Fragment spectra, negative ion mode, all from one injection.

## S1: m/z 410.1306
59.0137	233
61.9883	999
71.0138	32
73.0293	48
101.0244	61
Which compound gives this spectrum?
Level 4: C15H24NO12-. CE 27.5.
Peak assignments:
  m/z 59.0137 C2H3O2-
  m/z 73.0293 C3H5O2-
  m/z 101.0244 C4H5O3-

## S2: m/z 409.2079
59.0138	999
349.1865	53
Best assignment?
Tentative composition C18H33O10-. CE 27.5.
Peak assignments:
  m/z 59.0138 C2H3O2-
  m/z 349.1865 C16H29O8- loss of C2H4O2

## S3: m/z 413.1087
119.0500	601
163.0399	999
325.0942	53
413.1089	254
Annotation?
Ion C18H21O11-, likely [M-H]- of C18H22O11; structure open. Class: Organooxygen compounds. CE 27.5.
Peak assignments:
  m/z 119.0500 C8H7O-
  m/z 163.0399 C9H7O3-
  m/z 325.0942 C15H17O8- loss of C3H4O3
  m/z 413.1089 C18H21O11- (precursor)

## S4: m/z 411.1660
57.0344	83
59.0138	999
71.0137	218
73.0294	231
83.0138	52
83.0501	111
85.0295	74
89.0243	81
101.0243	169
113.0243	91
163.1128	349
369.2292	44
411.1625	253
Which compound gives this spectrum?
Ion C20H27O9-, likely [M-H]- of C20H28O9; structure open. CE 27.5.
Peak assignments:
  m/z 57.0344 C3H5O-
  m/z 59.0138 C2H3O2-
  m/z 71.0137 C3H3O2-
  m/z 73.0294 C3H5O2-
  m/z 83.0138 C4H3O2-
  m/z 83.0501 C5H7O-
  m/z 85.0295 C4H5O2-
  m/z 89.0243 C3H5O3-
  m/z 101.0243 C4H5O3-
  m/z 113.0243 C5H5O3-
  m/z 163.1128 C11H15O-
  m/z 411.1625 C20H27O9- (precursor)

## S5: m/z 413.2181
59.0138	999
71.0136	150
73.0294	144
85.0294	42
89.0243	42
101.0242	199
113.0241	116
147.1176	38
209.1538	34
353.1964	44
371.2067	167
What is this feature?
Composition C21H33O8-; not identified further. CE 27.5.
Peak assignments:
  m/z 59.0138 C2H3O2-
  m/z 71.0136 C3H3O2-
  m/z 73.0294 C3H5O2-
  m/z 85.0294 C4H5O2-
  m/z 89.0243 C3H5O3-
  m/z 101.0242 C4H5O3-
  m/z 113.0241 C5H5O3-
  m/z 353.1964 C19H29O6- loss of C2H4O2

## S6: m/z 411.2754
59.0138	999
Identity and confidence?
Ion C23H39O6-, likely [M-H]- of C23H40O6; structure open. CE 27.5.
Peak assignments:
  m/z 59.0138 C2H3O2-

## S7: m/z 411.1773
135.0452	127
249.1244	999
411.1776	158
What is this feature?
Ion C19H27N2O8-, likely [M-H]- of C19H28N2O8; structure open. CE 27.5.
Candidates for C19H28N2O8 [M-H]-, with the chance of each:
  N-caffeoylputrescine glycoside, NCCCCNC(=O)C=Cc1ccc(O)c(OC2OC(CO)C(O)C(O)C2O)c1: 0.18
  NCCCCNC(=O)C=Cc1ccc(OC2OC(CO)C(O)C(O)C2O)c(O)c1 (in silico): 0.03
  none of these: 0.79
Peak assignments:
  m/z 135.0452 C8H7O2-
  m/z 249.1244 C13H17N2O3-
  m/z 411.1776 C19H27N2O8- (precursor)

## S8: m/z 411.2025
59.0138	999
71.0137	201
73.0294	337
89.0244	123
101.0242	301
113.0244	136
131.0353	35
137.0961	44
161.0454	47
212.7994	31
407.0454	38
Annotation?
Composition C21H31O8-; not identified further. CE 27.5.
Peak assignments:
  m/z 59.0138 C2H3O2-
  m/z 71.0137 C3H3O2-
  m/z 73.0294 C3H5O2-
  m/z 89.0244 C3H5O3-
  m/z 101.0242 C4H5O3-
  m/z 113.0244 C5H5O3-
  m/z 161.0454 C6H9O5-

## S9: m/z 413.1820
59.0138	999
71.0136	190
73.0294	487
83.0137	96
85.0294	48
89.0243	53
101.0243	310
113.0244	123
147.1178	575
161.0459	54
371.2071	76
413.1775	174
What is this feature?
Ion C20H29O9-, likely [M-H]- of C20H30O9; structure open. CE 27.5.
Peak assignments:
  m/z 59.0138 C2H3O2-
  m/z 71.0136 C3H3O2-
  m/z 73.0294 C3H5O2-
  m/z 83.0137 C4H3O2-
  m/z 85.0294 C4H5O2-
  m/z 89.0243 C3H5O3-
  m/z 101.0243 C4H5O3-
  m/z 113.0244 C5H5O3-
  m/z 147.1178 C11H15-
  m/z 161.0459 C6H9O5-

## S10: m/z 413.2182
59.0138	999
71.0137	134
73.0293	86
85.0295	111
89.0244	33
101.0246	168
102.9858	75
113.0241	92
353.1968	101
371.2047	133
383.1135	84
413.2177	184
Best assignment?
Composition C21H33O8-; not identified further. CE 27.5.
Peak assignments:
  m/z 59.0138 C2H3O2-
  m/z 71.0137 C3H3O2-
  m/z 73.0293 C3H5O2-
  m/z 85.0295 C4H5O2-
  m/z 101.0246 C4H5O3-
  m/z 113.0241 C5H5O3-
  m/z 353.1968 C19H29O6- loss of C2H4O2
  m/z 413.2177 C21H33O8- (precursor)

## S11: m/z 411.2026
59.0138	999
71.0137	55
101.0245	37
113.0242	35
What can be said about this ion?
Composition C21H31O8-; not identified further. Class: Prenol lipids. CE 27.5.
Peak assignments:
  m/z 59.0138 C2H3O2-
  m/z 71.0137 C3H3O2-

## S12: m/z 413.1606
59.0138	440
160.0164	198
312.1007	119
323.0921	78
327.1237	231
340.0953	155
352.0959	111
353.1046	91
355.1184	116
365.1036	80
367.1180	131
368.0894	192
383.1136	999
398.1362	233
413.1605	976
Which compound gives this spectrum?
Ion C23H25O7-, likely [M-H]- of C23H26O7; structure open. CE 27.5.
Candidates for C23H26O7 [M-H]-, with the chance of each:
  Schisanlignone C, COc1cc2c(c(OC)c1OC)-c1c(cc3c(c1OC)OCO3)CC(C)C(C)C2=O: 0.10
  none of these: 0.90
Peak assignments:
  m/z 59.0138 C2H3O2-
  m/z 312.1007 C18H16O5-•
  m/z 323.0921 C19H15O5- loss of C4H10O2
  m/z 327.1237 C19H19O5- loss of C4H6O2
  m/z 340.0953 C19H16O6-•
  m/z 352.0959 C20H16O6-•
  m/z 353.1046 C20H17O6- loss of C3H8O
  m/z 355.1184 C20H19O6- loss of C3H6O
  m/z 365.1036 C21H17O6- loss of C2H8O
  m/z 383.1136 C21H19O7- loss of C2H6
  m/z 413.1605 C23H25O7- (precursor)

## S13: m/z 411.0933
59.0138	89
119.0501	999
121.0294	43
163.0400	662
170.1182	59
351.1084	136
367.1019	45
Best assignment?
Ion C18H19O11-, likely [M-H]- of C18H20O11; structure open. CE 27.5.
Candidates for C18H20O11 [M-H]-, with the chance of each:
  O=C(O)C=Cc1ccc(OC2OC(COC(=O)CC(=O)O)C(O)C(O)C2O)cc1 (in silico): 0.15
  O=C(O)C=Cc1ccccc1OC1OC(COC(=O)CC(=O)O)C(O)C(O)C1O (in silico): 0.03
  none of these: 0.82
Peak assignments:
  m/z 59.0138 C2H3O2-
  m/z 119.0501 C8H7O-
  m/z 121.0294 C7H5O2-
  m/z 163.0400 C9H7O3-

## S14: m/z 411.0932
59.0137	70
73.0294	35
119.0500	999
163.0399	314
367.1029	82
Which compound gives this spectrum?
Ion C18H19O11-, likely [M-H]- of C18H20O11; structure open. CE 27.5.
Candidates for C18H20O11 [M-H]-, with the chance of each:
  O=C(O)C=Cc1ccc(OC2OC(COC(=O)CC(=O)O)C(O)C(O)C2O)cc1 (in silico): 0.15
  O=C(O)C=Cc1ccccc1OC1OC(COC(=O)CC(=O)O)C(O)C(O)C1O (in silico): 0.03
  none of these: 0.82
Peak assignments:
  m/z 59.0137 C2H3O2-
  m/z 119.0500 C8H7O-
  m/z 163.0399 C9H7O3-
  m/z 367.1029 C17H19O9- loss of CO2

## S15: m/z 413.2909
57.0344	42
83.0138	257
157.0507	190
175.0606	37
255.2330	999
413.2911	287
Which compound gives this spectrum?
Composition C23H41O6-; not identified further. CE 27.5.
Peak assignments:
  m/z 57.0344 C3H5O-
  m/z 83.0138 C4H3O2-
  m/z 157.0507 C7H9O4-
  m/z 255.2330 C16H31O2-
  m/z 413.2911 C23H41O6- (precursor)

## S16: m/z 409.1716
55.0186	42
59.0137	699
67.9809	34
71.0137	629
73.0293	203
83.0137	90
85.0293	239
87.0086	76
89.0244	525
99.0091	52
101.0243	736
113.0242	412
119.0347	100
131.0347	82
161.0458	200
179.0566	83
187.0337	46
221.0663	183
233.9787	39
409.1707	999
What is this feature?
Composition C17H29O11-; not identified further. CE 27.5.
Peak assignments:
  m/z 55.0186 C3H3O-
  m/z 59.0137 C2H3O2-
  m/z 71.0137 C3H3O2-
  m/z 73.0293 C3H5O2-
  m/z 83.0137 C4H3O2-
  m/z 85.0293 C4H5O2-
  m/z 87.0086 C3H3O3-
  m/z 89.0244 C3H5O3-
  m/z 99.0091 C4H3O3-
  m/z 101.0243 C4H5O3-
  m/z 113.0242 C5H5O3-
  m/z 119.0347 C4H7O4-
  m/z 131.0347 C5H7O4-
  m/z 161.0458 C6H9O5-
  m/z 179.0566 C6H11O6-
  m/z 221.0663 C8H13O7-
  m/z 409.1707 C17H29O11- (precursor)

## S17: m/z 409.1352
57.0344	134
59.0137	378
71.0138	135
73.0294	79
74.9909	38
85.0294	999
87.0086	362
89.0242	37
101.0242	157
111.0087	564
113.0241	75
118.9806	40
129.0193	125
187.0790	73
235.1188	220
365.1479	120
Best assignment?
Ion C16H25O12-, likely [M-H]- of C16H26O12; structure open. CE 27.5.
Peak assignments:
  m/z 57.0344 C3H5O-
  m/z 59.0137 C2H3O2-
  m/z 71.0138 C3H3O2-
  m/z 73.0294 C3H5O2-
  m/z 85.0294 C4H5O2-
  m/z 87.0086 C3H3O3-
  m/z 101.0242 C4H5O3-
  m/z 111.0087 C5H3O3-
  m/z 113.0241 C5H5O3-
  m/z 129.0193 C5H5O4-
  m/z 235.1188 C10H19O6-

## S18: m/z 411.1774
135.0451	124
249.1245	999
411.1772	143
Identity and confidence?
Ion C19H27N2O8-, likely [M-H]- of C19H28N2O8; structure open. CE 27.5.
Candidates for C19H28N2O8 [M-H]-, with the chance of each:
  N-caffeoylputrescine glycoside, NCCCCNC(=O)C=Cc1ccc(O)c(OC2OC(CO)C(O)C(O)C2O)c1: 0.18
  NCCCCNC(=O)C=Cc1ccc(OC2OC(CO)C(O)C(O)C2O)c(O)c1 (in silico): 0.03
  none of these: 0.79
Peak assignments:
  m/z 135.0451 C8H7O2-
  m/z 249.1245 C13H17N2O3-
  m/z 411.1772 C19H27N2O8- (precursor)

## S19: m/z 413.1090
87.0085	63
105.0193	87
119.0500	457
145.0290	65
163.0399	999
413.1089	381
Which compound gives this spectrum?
Ion C18H21O11-, likely [M-H]- of C18H22O11; structure open. Class: Organooxygen compounds. CE 27.5.
Peak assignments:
  m/z 87.0085 C3H3O3-
  m/z 105.0193 C3H5O4-
  m/z 119.0500 C8H7O-
  m/z 145.0290 C9H5O2-
  m/z 163.0399 C9H7O3-
  m/z 413.1089 C18H21O11- (precursor)

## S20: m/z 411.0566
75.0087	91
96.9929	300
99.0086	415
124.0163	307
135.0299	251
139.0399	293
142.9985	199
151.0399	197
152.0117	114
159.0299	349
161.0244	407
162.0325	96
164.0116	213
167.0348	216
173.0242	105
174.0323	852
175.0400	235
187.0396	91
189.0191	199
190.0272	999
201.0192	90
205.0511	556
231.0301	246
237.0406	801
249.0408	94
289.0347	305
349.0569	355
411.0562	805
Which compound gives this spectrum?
Tentative composition C17H15O12-. CE 27.5.
Peak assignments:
  m/z 75.0087 C2H3O3-
  m/z 96.9929 C4HO3-
  m/z 99.0086 C4H3O3-
  m/z 124.0163 C6H4O3-•
  m/z 135.0299 C4H7O5-
  m/z 139.0399 C7H7O3-
  m/z 142.9985 C5H3O5-
  m/z 151.0399 C8H7O3-
  m/z 152.0117 C7H4O4-•
  m/z 159.0299 C6H7O5-
  m/z 161.0244 C9H5O3-
  m/z 167.0348 C8H7O4-
  m/z 174.0323 C10H6O3-•
  m/z 175.0400 C10H7O3-
  m/z 187.0396 C11H7O3-
  m/z 190.0272 C10H6O4-•
  m/z 205.0511 C11H9O4-
  m/z 231.0301 C12H7O5-
  m/z 237.0406 C11H9O6-
  m/z 249.0408 C12H9O6-
  m/z 349.0569 C16H13O9- loss of CH2O3
  m/z 411.0562 C17H15O12- (precursor)

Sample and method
Organism listed for the study: Selaginella moellendorffii
Acquired on: Q Exactive
Dataset: Reference metabolome of Selaginella moellendorffii, several tissues, redundant spectra removed
